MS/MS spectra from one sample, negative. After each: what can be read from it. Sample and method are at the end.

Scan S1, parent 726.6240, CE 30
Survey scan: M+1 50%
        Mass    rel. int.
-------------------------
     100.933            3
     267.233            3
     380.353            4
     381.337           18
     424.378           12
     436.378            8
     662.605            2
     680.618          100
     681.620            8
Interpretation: Peaks explained: 680.618 C42H82NO5-, 436.378 C27H50NO3-, 424.378 C26H50NO3-, 381.337 C24H45O3-. Composition C43H84NO7-; not identified further. Class: Sphingolipids. Retention time: 6.3 min.

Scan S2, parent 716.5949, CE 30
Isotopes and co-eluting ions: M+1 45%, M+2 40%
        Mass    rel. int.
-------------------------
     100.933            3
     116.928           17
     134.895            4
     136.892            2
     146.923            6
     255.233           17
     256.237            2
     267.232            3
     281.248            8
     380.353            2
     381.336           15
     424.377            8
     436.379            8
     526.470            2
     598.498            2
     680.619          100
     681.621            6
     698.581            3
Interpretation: Main product ions: 680.619 C42H82NO5-, 381.336 C24H45O3-, 255.233 C16H31O2-. Lipid Cer 42:1;O4 (C42H83NO5, [M+Cl]-); chains and positions are not fixed. Retention time: 6.2 min.

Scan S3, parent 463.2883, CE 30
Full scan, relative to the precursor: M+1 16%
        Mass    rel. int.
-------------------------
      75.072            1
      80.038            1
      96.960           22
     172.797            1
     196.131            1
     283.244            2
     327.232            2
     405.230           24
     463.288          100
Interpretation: No annotation. Retention time: 6.2 min.

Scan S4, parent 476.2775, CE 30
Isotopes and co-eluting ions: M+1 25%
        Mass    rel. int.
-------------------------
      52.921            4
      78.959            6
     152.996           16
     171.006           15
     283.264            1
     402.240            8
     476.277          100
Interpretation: Assigned ions: 402.240 C20H37NO5P-, 171.006 C3H8O6P-, 152.996 C3H6O5P-. Composition C23H43NO7P-; not identified further. Class: Glycerophospholipids. Retention time: 6.3 min.

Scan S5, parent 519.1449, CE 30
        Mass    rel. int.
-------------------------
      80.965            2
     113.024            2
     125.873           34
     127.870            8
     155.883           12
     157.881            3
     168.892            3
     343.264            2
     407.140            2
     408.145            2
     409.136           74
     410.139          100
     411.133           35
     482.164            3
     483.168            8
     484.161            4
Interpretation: No confident match or formula. Retention time: 6.0 min.

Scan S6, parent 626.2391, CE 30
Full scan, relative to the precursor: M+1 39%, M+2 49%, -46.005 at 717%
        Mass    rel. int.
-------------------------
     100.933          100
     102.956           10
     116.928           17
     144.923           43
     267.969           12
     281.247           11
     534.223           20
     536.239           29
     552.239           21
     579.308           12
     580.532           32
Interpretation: Not annotated. Retention time: 6.2 min.

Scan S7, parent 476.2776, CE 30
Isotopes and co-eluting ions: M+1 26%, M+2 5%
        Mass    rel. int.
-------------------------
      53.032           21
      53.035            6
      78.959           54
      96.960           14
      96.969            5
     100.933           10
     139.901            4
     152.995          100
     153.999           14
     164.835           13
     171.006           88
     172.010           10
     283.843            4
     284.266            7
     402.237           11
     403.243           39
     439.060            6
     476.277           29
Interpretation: Assigned ions: 171.006 C3H8O6P-, 152.995 C3H6O5P-. Composition C23H43NO7P-; not identified further. Class: Glycerophospholipids. Retention time: 6.0 min.

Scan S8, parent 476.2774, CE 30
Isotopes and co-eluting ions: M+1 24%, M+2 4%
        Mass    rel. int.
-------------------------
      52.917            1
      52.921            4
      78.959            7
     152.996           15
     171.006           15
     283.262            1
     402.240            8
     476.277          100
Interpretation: Fragments: 402.240 C20H37NO5P-, 171.006 C3H8O6P-, 152.996 C3H6O5P-. Composition C23H43NO7P-; not identified further. Class: Glycerophospholipids. Retention time: 6.2 min.

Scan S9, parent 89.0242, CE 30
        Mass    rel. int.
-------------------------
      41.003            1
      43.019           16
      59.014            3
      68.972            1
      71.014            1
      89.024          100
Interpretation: Fragments: 71.014 C3H3O2-, 59.014 C2H3O2-, 43.019 C2H3O-, 41.003 C2HO-. Composition C3H5O3-; not identified further. Possibly formed in the source. Retention time: 6.2 min.

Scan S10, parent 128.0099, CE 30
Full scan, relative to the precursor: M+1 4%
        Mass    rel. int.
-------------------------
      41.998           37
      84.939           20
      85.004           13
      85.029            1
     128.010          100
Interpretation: Fragments: 85.004 C2HN2O2-, 41.998 CNO-. Composition C3H2N3O3-; not identified further. Retention time: 6.3 min.

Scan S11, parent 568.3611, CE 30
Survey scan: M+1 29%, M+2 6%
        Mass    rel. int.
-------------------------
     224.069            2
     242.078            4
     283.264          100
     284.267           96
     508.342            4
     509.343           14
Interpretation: Level 3: LPC 18:0 | C26H54NO7P | [M+HCOO]-. Branching and the place of the chain on the backbone are not determined. Retention time: 6.1 min.

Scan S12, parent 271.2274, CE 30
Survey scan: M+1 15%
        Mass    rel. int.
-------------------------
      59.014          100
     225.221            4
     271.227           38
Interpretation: Composition C16H31O3-; not identified further. Retention time: 6.3 min.

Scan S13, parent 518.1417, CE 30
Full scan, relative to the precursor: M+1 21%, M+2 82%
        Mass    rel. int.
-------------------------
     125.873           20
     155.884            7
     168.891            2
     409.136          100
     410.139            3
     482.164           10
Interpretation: Unknown. Retention time: 6.1 min.

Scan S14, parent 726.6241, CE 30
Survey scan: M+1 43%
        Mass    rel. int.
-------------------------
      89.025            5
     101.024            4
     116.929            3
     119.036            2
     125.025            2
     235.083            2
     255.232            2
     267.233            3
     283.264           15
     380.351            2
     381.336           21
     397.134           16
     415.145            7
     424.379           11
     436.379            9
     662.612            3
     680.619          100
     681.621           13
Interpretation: Peaks explained: 680.619 C42H82NO5-, 381.336 C24H45O3-, 283.264 C18H35O2-. Composition C43H84NO7-; not identified further. Class: Sphingolipids. Retention time: 6.1 min.

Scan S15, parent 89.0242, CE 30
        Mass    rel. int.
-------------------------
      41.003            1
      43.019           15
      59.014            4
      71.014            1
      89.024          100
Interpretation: Assigned ions: 71.014 C3H3O2-, 59.014 C2H3O2-, 43.019 C2H3O-, 41.003 C2HO-. Composition C3H5O3-; not identified further. Possibly formed in the source. Retention time: 6.0 min.

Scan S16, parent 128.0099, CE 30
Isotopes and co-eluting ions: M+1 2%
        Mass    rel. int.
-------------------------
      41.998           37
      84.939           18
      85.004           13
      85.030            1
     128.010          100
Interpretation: Assigned ions: 85.004 C2HN2O2-, 41.998 CNO-. Composition C3H2N3O3-; not identified further. Retention time: 6.1 min.

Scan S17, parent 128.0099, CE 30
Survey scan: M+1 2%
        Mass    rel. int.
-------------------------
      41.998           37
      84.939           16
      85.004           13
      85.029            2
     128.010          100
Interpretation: Main product ions: 85.004 C2HN2O2-, 41.998 CNO-. Composition C3H2N3O3-; not identified further. Retention time: 6.0 min.

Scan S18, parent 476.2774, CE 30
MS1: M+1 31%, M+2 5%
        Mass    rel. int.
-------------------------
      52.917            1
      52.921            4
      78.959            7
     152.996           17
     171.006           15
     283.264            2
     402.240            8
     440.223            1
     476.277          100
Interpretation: Fragments: 402.240 C20H37NO5P-, 283.264 C18H35O2-, 171.006 C3H8O6P-, 152.996 C3H6O5P-, 78.959 O3P-. Composition C23H43NO7P-; not identified further. Retention time: 6.0 min.

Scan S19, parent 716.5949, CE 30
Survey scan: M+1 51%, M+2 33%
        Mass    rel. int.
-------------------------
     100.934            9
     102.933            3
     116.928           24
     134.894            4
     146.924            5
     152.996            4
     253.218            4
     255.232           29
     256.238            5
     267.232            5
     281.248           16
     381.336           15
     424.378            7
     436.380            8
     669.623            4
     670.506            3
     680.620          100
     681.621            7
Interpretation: Main product ions: 680.620 C42H82NO5-, 281.248 C18H33O2-, 255.232 C16H31O2-. Lipid Cer 42:1;O4 (C42H83NO5, [M+Cl]-); chains and positions are not fixed. Retention time: 6.2 min.

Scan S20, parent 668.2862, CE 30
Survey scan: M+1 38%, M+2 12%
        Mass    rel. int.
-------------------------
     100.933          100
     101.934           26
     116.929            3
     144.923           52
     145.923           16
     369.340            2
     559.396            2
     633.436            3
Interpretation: No confident match or formula. Retention time: 6.3 min.

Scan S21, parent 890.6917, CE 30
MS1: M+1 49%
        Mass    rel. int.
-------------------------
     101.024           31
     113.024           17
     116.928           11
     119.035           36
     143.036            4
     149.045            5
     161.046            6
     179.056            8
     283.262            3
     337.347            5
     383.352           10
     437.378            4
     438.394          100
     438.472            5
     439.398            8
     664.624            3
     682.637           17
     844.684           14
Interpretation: Assigned ions: 438.394 C27H52NO3-, 119.035 C4H7O4-, 113.024 C5H5O3-, 101.024 C4H5O3-. Composition C49H96NO12-; not identified further. Retention time: 6.3 min.

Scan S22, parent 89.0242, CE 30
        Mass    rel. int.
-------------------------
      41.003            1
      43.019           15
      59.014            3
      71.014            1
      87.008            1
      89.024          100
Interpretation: Fragments: 71.014 C3H3O2-, 59.014 C2H3O2-, 43.019 C2H3O-, 41.003 C2HO-. Composition C3H5O3-; not identified further. Retention time: 6.1 min.

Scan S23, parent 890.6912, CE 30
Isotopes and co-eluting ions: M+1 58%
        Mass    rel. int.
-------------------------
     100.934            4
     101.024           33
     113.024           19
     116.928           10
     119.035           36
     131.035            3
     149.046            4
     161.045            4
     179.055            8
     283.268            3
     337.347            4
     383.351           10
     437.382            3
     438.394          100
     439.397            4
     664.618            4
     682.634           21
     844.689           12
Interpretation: Fragment formulas: 682.634 C42H84NO5-, 438.394 C27H52NO3-, 119.035 C4H7O4-, 101.024 C4H5O3-. Composition C49H96NO12-; not identified further. Retention time: 6.3 min.

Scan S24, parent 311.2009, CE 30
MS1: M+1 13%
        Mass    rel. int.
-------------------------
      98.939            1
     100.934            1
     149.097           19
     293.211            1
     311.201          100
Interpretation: Likely formula C21H28O2 ([M-H]-, ion C21H27O2-). Class: Benzene and substituted derivatives. Retention time: 6.1 min.
Structure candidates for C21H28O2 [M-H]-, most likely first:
- 2-[(3,5-diethyl-2-hydroxyphenyl)methyl]-4,6-diethylphenol, CCc1cc(CC)c(O)c(Cc2cc(CC)cc(CC)c2O)c1 (0.10)
- 4-tert-butyl-2-[(5-tert-butyl-2-hydroxyphenyl)methyl]phenol, CC(C)(C)c1ccc(O)c(Cc2cc(C(C)(C)C)ccc2O)c1 (0.07)
- 2-tert-butyl-6-[(3-tert-butyl-2-hydroxyphenyl)methyl]phenol, CC(C)(C)c1cccc(Cc2cccc(C(C)(C)C)c2O)c1O (0.05)
- 2-tert-butyl-4-[(3-tert-butyl-4-hydroxyphenyl)methyl]phenol, CC(C)(C)c1cc(Cc2ccc(O)c(C(C)(C)C)c2)ccc1O (0.04)
- Cc1cc(O)c(C(C)C)cc1Cc1cc(C(C)C)c(O)cc1C (0.04)
- none of these (0.70)

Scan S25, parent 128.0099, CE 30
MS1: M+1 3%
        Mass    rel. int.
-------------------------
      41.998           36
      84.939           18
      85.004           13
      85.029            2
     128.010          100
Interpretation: Fragment formulas: 85.004 C2HN2O2-, 41.998 CNO-. Composition C3H2N3O3-; not identified further. Retention time: 6.2 min.

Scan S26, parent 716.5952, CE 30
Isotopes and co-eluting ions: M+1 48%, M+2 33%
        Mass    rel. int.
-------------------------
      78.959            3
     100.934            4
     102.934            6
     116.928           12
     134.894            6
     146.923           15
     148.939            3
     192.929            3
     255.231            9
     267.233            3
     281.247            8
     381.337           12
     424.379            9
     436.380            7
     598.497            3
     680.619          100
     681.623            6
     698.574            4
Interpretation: Fragments: 680.619 C42H82NO5-, 424.379 C26H50NO3-, 381.337 C24H45O3-. Lipid Cer 42:1;O4 (C42H83NO5, [M+Cl]-); chains and positions are not fixed. Retention time: 6.3 min.

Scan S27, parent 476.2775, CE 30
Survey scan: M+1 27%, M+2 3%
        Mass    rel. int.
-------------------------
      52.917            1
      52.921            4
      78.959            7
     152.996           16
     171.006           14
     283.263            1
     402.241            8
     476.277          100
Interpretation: Assigned ions: 402.241 C20H37NO5P-, 171.006 C3H8O6P-, 152.996 C3H6O5P-. Composition C23H43NO7P-; not identified further. Class: Glycerophospholipids. Retention time: 6.3 min.

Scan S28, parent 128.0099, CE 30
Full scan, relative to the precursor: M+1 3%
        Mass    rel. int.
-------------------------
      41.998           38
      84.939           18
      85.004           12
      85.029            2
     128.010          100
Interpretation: Assigned ions: 85.004 C2HN2O2-, 41.998 CNO-. Composition C3H2N3O3-; not identified further. Retention time: 6.2 min.

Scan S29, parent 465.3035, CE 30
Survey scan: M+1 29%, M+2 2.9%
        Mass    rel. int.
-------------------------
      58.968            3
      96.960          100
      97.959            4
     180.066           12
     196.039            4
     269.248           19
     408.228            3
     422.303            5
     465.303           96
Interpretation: Fragment formulas: 269.248 C17H33O2-, 96.960 HO4S-. [M-H]- of C27H46O4S: cholesterol sulfate, CC(C)CCCC(C)C1CCC2C3CC=C4CC(OS(=O)(=O)O)CCC4(C)C3CCC12C, or an isomer much like it. Class: Steroids and steroid derivatives. Retention time: 6.1 min.
Structure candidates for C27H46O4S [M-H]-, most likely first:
- cholesterol sulfate, CC(C)CCCC(C)C1CCC2C3CC=C4CC(OS(=O)(=O)O)CCC4(C)C3CCC12C (0.43)
- CCC(C)CCC(C)C1CCC2C3CC=C4CC(OS(=O)(=O)O)CCC4(C)C3CCC12C (in silico) (0.03)
- none of these (0.54)

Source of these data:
Source: Mus musculus
Instrument: Thermo Orbitrap Exploris 120
Preparation in this study: Ileal contents extracted with 80% methanol-water by vortex and ultrasonication at low temperature; ACQUITY UPLC HSS T3 column; Thermo Orbitrap Exploris 120, DDA, positive and negative HESI modes; QC injected periodically.
Strain: C57BL/6J
Treatment: sodium fluoride (gavage)
Time: 8 weeks
Extract: 80% methanol-water
Dose: 24 mg/kg
Material: ileal contents
Study: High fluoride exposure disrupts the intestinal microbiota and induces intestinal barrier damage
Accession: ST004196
